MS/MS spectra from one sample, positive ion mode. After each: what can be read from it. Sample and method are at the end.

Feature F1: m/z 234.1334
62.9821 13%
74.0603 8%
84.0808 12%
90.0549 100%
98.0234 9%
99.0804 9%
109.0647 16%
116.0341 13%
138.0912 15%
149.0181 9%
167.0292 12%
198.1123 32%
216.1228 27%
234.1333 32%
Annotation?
Likely formula C10H19NO5 ([M+H]+, ion C10H20NO5+). Estimated probability 0.96. tR 80 s.
Assigned peaks: 74.0603 = C3H8NO+; 84.0808 = C5H10N+; 90.0549 = C3H8NO2+; 98.0234 = C4H4NO2+; 99.0804 = C6H11O+; 109.0647 = C7H9O+; 116.0341 = C4H6NO3+; 138.0912 = C8H12NO+; 198.1123 = C10H16NO3+; 216.1228 = C10H18NO4+; 234.1333 = C10H20NO5+ precursor
Candidates for C10H19NO5 [M+H]+, with the chance of each: CC(O)C(C)(C)C(O)C(=O)NCCC(=O)O, p=20%; CCC(C)(CO)C(O)C(=O)NCCC(=O)O (in silico), p=10%; CC(C)(CCO)C(O)C(=O)NCCC(=O)O, p=3%; something else, p=67%

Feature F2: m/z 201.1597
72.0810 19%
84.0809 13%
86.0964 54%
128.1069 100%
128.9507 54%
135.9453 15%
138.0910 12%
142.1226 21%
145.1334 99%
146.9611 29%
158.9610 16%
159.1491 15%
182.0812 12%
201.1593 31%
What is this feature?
Likely formula C10H20N2O2 ([M+H]+, ion C10H21N2O2+). Likely class: Carboxylic acids and derivatives. Estimated probability 0.90. tR 85 s.
Assigned peaks: 72.0810 = C4H10N+; 84.0809 = C5H10N+; 86.0964 = C5H12N+; 128.1069 = C7H14NO+; 138.0910 = C8H12NO+; 142.1226 = C8H16NO+; 145.1334 = C7H17N2O+; 159.1491 = C8H19N2O+; 201.1593 = C10H21N2O2+ precursor
Candidates for C10H20N2O2 [M+H]+, with the chance of each: CCC(=O)NCCCCCNC(C)=O (in silico), p=11%; something else, p=89%

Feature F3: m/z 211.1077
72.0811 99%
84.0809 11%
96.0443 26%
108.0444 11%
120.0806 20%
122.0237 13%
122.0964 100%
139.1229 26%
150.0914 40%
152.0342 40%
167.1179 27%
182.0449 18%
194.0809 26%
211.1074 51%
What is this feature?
Likely formula C10H14N2O3 ([M+H]+, ion C10H15N2O3+). Estimated probability 0.90. tR 87 s.
Assigned peaks: 72.0811 = C4H10N+; 84.0809 = C5H10N+; 96.0443 = C5H6NO+; 108.0444 = C6H6NO+; 120.0806 = C8H10N+; 122.0237 = C6H4NO2+; 122.0964 = C8H12N+; 139.1229 = C8H15N2+; 150.0914 = C9H12NO+; 152.0342 = C7H6NO3+; 167.1179 = C9H15N2O+; 194.0809 = C10H12NO3+; 211.1074 = C10H15N2O3+ precursor
Candidates for C10H14N2O3 [M+H]+, with the chance of each: NCCCCn1c(C=O)ccc1C(=O)O (in silico), p=12%; something else, p=88%

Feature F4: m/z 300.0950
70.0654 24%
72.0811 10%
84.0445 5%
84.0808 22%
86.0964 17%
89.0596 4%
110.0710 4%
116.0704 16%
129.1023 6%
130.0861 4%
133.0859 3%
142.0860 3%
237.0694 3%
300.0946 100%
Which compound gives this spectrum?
Ion formula C13H15N3NaO4+; adduct and structure open. Another ion of the same compound would help confirm this. Estimated probability 0.91. tR 90 s.
Assigned peaks: 70.0654 = C4H8N+; 72.0811 = C4H10N+; 84.0445 = C4H6NO+; 84.0808 = C5H10N+; 86.0964 = C5H12N+; 89.0596 = C4H9O2+; 110.0710 = C5H8N3+; 116.0704 = C5H10NO2+; 130.0861 = C6H12NO2+; 142.0860 = C7H12NO2+; 300.0946 = C13H15N3NaO4+ precursor

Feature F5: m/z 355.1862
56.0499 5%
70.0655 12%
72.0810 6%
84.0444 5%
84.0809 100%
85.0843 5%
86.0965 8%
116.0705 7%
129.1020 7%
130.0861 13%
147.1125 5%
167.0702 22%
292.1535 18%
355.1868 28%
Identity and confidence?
Ion formula probably C17H27N2O6+. Estimated probability 0.67. tR 94 s.
Assigned peaks: 56.0499 = C3H6N+; 70.0655 = C4H8N+; 72.0810 = C4H10N+; 84.0444 = C4H6NO+; 84.0809 = C5H10N+; 86.0965 = C5H12N+; 116.0705 = C5H10NO2+; 129.1020 = C6H13N2O+; 130.0861 = C6H12NO2+; 147.1125 = C6H15N2O2+; 167.0702 = C9H11O3+; 292.1535 = C16H22NO4+; 355.1868 = C17H27N2O6+ precursor

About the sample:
Species: Mus musculus
Acquired on: Q Exactive
Method: C18 UHPLC, Q Exactive, positive mode
Strain: C57BL/6N
Material: feces
Project: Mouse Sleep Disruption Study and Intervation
